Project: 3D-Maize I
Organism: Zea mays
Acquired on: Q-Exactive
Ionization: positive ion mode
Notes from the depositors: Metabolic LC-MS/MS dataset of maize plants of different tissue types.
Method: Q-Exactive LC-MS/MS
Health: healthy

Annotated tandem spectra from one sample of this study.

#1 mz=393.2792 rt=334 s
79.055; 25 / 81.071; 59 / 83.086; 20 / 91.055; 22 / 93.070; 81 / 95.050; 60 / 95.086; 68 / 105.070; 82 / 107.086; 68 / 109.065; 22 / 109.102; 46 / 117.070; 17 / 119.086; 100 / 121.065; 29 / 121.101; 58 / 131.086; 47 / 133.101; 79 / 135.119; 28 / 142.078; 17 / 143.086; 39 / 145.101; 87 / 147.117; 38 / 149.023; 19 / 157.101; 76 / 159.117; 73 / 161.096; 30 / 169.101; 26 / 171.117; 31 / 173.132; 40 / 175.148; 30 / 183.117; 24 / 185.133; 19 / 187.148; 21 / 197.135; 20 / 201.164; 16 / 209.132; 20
Likely formula C27H36O2 ([M+H]+, ion C27H37O2+). Estimated probability 0.75.
Fragment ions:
79.055 C6H7+
81.071 C6H9+
83.086 C6H11+
91.055 C7H7+
93.070 C7H9+
95.050 C6H7O+
95.086 C7H11+
105.070 C8H9+
107.086 C8H11+
109.065 C7H9O+
109.102 C8H13+
117.070 C9H9+
119.086 C9H11+
121.065 C8H9O+
121.101 C9H13+
131.086 C10H11+
133.101 C10H13+
142.078 C11H10+•
143.086 C11H11+
145.101 C11H13+
147.117 C11H15+
157.101 C12H13+
159.117 C12H15+
161.096 C11H13O+
169.101 C13H13+
171.117 C13H15+
173.132 C13H17+
175.148 C13H19+
183.117 C14H15+
185.133 C14H17+
187.148 C14H19+
201.164 C15H21+
209.132 C16H17+
Ranked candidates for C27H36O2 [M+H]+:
3-hydroxy-10'-apo-alpha-carotenal, CC(C=CC=O)=CC=CC=C(C)C=CC=C(C)C=CC1C(C)=CC(O)CC1(C)C: 37%
something else: 63%

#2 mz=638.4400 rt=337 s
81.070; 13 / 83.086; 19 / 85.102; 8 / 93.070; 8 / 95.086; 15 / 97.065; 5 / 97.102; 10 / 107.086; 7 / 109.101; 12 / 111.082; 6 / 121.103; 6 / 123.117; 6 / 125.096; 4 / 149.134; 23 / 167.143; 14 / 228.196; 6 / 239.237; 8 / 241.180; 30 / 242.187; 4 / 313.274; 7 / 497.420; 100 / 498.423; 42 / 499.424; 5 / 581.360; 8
Ion formula C32H65NO9P+; adduct and structure open. Class: Glycerophospholipids. Estimated probability 1.00.
Fragment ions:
81.070 C6H9+
83.086 C6H11+
85.102 C6H13+
93.070 C7H9+
95.086 C7H11+
97.065 C6H9O+
97.102 C7H13+
107.086 C8H11+
109.101 C8H13+
123.117 C9H15+
125.096 C8H13O+
167.143 C11H19O+
228.196 C13H26NO2+
239.237 C16H31O+
241.180 C14H25O3+
313.274 C19H37O3+
497.420 C30H57O5+

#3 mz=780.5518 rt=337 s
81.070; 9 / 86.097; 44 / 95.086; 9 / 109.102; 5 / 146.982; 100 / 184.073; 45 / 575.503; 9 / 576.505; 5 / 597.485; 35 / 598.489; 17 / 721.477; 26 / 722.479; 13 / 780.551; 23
Likely formula C42H80NO8P ([M+Na]+, ion C42H80NNaO8P+). Class: Glycerophospholipids. Estimated probability 0.97.
Fragment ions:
81.070 C6H9+
86.097 C5H12N+
95.086 C7H11+
109.102 C8H13+
146.982 C2H5NaO4P+
721.477 C39H71NaO8P+ (loss of C3H9N)
780.551 precursor

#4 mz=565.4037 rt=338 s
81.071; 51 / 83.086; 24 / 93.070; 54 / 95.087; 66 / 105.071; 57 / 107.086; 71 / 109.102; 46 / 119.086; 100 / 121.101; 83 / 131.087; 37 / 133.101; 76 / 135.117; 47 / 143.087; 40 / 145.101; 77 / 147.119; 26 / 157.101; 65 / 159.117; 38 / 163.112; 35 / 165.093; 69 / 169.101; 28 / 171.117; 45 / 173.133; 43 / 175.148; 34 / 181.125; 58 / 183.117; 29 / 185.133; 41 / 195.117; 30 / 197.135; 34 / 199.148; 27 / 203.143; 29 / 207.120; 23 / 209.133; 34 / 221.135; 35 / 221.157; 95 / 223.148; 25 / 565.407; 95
Ion formula C40H53O2+; adduct and structure open. Estimated probability 0.99.
Fragment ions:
81.071 C6H9+
83.086 C6H11+
93.070 C7H9+
107.086 C8H11+
109.102 C8H13+
119.086 C9H11+
121.101 C9H13+
133.101 C10H13+
135.117 C10H15+
145.101 C11H13+
157.101 C12H13+
159.117 C12H15+
163.112 C11H15O+
169.101 C13H13+
171.117 C13H15+
173.133 C13H17+
175.148 C13H19+
183.117 C14H15+
185.133 C14H17+
195.117 C15H15+
199.148 C15H19+
203.143 C14H19O+
209.133 C16H17+
223.148 C17H19+
565.407 precursor
Ranked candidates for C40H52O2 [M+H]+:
Alloxanthin, CC(C#CC1=C(C)CC(O)CC1(C)C)=CC=CC(C)=CC=CC=C(C)C=CC=C(C)C#CC1=C(C)CC(O)CC1(C)C: 7%
CC(C#CC1=C(C)C=CCC1(C)C)=CC=CC(C)=CC=CC=C(C)C=CC=C(C)C=CC12OC(CC1(C)C)CC2(C)O (in silico): 3%
something else: 90%

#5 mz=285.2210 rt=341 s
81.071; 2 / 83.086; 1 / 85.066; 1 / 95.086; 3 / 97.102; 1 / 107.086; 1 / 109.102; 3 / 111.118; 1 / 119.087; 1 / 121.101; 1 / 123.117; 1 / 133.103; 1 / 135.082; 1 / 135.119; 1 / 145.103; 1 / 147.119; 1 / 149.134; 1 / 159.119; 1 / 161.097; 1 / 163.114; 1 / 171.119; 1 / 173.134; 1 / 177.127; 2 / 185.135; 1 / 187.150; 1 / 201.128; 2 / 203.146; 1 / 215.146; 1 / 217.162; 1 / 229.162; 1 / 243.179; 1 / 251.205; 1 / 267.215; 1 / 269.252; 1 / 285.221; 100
Ion formula C20H29O+; adduct and structure open. Estimated probability 0.98.
Fragment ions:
81.071 C6H9+
83.086 C6H11+
95.086 C7H11+
97.102 C7H13+
107.086 C8H11+
109.102 C8H13+
121.101 C9H13+
123.117 C9H15+
161.097 C11H13O+
177.127 C12H17O+
201.128 C14H17O+ (loss of C6H12)
285.221 precursor

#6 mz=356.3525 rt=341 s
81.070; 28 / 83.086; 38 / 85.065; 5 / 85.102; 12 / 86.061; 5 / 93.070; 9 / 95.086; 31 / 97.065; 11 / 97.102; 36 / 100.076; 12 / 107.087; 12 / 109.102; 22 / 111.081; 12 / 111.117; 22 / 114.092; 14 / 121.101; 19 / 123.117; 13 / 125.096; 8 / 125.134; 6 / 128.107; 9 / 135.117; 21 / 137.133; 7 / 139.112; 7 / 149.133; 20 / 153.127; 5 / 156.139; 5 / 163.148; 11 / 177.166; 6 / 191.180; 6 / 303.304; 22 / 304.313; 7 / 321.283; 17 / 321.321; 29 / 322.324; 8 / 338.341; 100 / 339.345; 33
Likely formula C22H45NO2 ([M+H]+, ion C22H46NO2+). Class: Fatty Acyls. Estimated probability 0.89.
Fragment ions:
81.070 C6H9+
83.086 C6H11+
85.065 C5H9O+
85.102 C6H13+
86.061 C4H8NO+
93.070 C7H9+
95.086 C7H11+
97.065 C6H9O+
97.102 C7H13+
100.076 C5H10NO+
109.102 C8H13+
111.081 C7H11O+
111.117 C8H15+
114.092 C6H12NO+
121.101 C9H13+
123.117 C9H15+
125.096 C8H13O+
128.107 C7H14NO+
135.117 C10H15+
137.133 C10H17+
139.112 C9H15O+
149.133 C11H17+
153.127 C10H17O+
156.139 C9H18NO+
163.148 C12H19+
191.180 C14H23+
303.304 C22H39+ (loss of 2 H2O + NH3)
338.341 C22H44NO+ (loss of H2O)

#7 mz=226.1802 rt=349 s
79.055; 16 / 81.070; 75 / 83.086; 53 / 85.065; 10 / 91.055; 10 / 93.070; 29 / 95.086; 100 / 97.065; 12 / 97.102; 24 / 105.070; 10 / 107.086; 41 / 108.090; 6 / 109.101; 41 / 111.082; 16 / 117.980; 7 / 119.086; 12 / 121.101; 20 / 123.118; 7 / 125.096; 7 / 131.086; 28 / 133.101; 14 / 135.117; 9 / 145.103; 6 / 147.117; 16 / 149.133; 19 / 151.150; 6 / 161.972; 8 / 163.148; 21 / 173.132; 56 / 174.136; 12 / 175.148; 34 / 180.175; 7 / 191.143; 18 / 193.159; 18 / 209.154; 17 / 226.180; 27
Ion formula C13H24NO2+; adduct and structure open. Estimated probability 1.00.
Fragment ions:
79.055 C6H7+
81.070 C6H9+
83.086 C6H11+
85.065 C5H9O+
91.055 C7H7+
93.070 C7H9+
95.086 C7H11+
97.065 C6H9O+
97.102 C7H13+
105.070 C8H9+
107.086 C8H11+
109.101 C8H13+
119.086 C9H11+
121.101 C9H13+
125.096 C8H13O+
131.086 C10H11+ (loss of C3H13NO2)
133.101 C10H13+ (loss of C3H11NO2)
135.117 C10H15+ (loss of C3H9NO2)
147.117 C11H15+ (loss of C2H9NO2)
149.133 C11H17+ (loss of C2H7NO2)
163.148 C12H19+ (loss of CH5NO2)
173.132 C13H17+ (loss of 2 H2O + NH3)
180.175 C12H22N+ (loss of CH2O2)
191.143 C13H19O+ (loss of H2O + NH3)
209.154 C13H21O2+ (loss of NH3)
226.180 precursor

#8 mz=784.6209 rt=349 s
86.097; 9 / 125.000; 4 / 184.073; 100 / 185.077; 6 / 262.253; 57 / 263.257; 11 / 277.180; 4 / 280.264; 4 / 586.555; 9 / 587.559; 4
Precursor ion composition C45H87NO7P+; no structure assigned.
Fragment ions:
86.097 C5H12N+
125.000 C2H6O4P+
184.073 C5H15NO4P+
262.253 C18H32N+
277.180 C17H25O3+
280.264 C18H34NO+
586.555 C39H72NO2+
587.559 C43H71+

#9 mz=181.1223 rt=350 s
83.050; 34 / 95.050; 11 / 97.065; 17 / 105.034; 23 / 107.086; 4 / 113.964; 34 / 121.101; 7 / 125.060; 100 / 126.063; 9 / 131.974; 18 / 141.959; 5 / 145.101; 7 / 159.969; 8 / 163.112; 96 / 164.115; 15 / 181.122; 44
Likely formula C11H16O2 ([M+H]+, ion C11H17O2+). Estimated probability 0.92.
Fragment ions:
83.050 C5H7O+ (loss of C6H10O)
95.050 C6H7O+ (loss of C5H10O)
97.065 C6H9O+ (loss of C5H8O)
107.086 C8H11+ (loss of C3H6O2)
121.101 C9H13+ (loss of C2H4O2)
125.060 C7H9O2+ (loss of C4H8)
145.101 C11H13+ (loss of 2 H2O)
163.112 C11H15O+ (loss of H2O)
181.122 precursor

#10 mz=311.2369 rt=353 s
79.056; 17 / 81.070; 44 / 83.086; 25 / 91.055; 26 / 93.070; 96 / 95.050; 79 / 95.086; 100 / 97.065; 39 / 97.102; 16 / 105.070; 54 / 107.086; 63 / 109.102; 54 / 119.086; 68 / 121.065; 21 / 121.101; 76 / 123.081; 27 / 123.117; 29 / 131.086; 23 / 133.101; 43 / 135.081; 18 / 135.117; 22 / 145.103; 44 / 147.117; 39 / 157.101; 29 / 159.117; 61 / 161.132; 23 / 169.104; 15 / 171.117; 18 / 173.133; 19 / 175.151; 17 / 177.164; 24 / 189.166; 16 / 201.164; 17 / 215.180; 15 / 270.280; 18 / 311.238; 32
Ion formula C22H31O+; adduct and structure open. Estimated probability 0.99.
Fragment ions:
81.070 C6H9+
83.086 C6H11+
91.055 C7H7+
93.070 C7H9+
95.050 C6H7O+
95.086 C7H11+
97.065 C6H9O+
97.102 C7H13+
105.070 C8H9+
107.086 C8H11+
109.102 C8H13+
119.086 C9H11+
121.065 C8H9O+
121.101 C9H13+
123.081 C8H11O+
123.117 C9H15+
131.086 C10H11+
133.101 C10H13+
135.081 C9H11O+
135.117 C10H15+
147.117 C11H15+
157.101 C12H13+
159.117 C12H15+
161.132 C12H17+
171.117 C13H15+
173.133 C13H17+
177.164 C13H21+
201.164 C15H21+
215.180 C16H23+ (loss of C6H8O)
311.238 precursor
Ranked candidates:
Desogestrel, C#CC1(O)CCC2C3CCC4=CCCCC4C3C(=C)CC21CC as [M+H]+: 7%
CC(C=CC=C(C)C1=CC2=C(C)CCCC2(C)CCC1)=CC=O as [M+H]+: 7%
CC(C=CC=C(C)C1=CC2=C(CCC1)CCCC2(C)C)=CC=O as [M+H]+: 6%
CC12Cc3cocc3CC1CCC1C2CCC2(C)C1CCC2(C)O as [M+H-H2O]+: 4%
something else: 76%

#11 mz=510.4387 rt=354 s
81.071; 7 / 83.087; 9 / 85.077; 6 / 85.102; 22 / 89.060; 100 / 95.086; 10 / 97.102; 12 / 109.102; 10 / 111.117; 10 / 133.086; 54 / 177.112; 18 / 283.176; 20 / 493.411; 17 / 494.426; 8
Likely formula C27H56O7 ([M+NH4]+, ion C27H60NO7+). Class: Organooxygen compounds. Estimated probability 0.96.
Fragment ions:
85.102 C6H13+
95.086 C7H11+
97.102 C7H13+
109.102 C8H13+
111.117 C8H15+
283.176 C12H27O7+
493.411 C27H57O7+ (loss of NH3)
Ranked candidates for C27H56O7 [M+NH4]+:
CCCCCCCCCCCCCCCOCCOCCOCCOCCOCCOCCO: 50%
something else: 50%

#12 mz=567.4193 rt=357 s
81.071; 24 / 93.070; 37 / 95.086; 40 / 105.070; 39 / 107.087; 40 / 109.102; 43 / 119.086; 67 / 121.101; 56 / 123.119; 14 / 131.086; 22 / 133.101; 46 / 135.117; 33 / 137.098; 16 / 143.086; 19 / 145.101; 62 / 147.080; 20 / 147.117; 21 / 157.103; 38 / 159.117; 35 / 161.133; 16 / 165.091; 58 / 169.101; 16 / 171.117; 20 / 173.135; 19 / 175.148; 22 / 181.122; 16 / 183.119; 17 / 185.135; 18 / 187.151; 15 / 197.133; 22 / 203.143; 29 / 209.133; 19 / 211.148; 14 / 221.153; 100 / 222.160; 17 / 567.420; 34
Ion formula C40H55O2+; adduct and structure open. Class: Prenol lipids. Estimated probability 0.93.
Fragment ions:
93.070 C7H9+
95.086 C7H11+
105.070 C8H9+
109.102 C8H13+
119.086 C9H11+
121.101 C9H13+
131.086 C10H11+
133.101 C10H13+
135.117 C10H15+
143.086 C11H11+
145.101 C11H13+
147.080 C10H11O+
147.117 C11H15+
159.117 C12H15+
161.133 C12H17+
165.091 C10H13O2+
169.101 C13H13+
171.117 C13H15+
175.148 C13H19+
181.122 C11H17O2+
197.133 C15H17+
203.143 C14H19O+
209.133 C16H17+
211.148 C16H19+
221.153 C14H21O2+
567.420 precursor
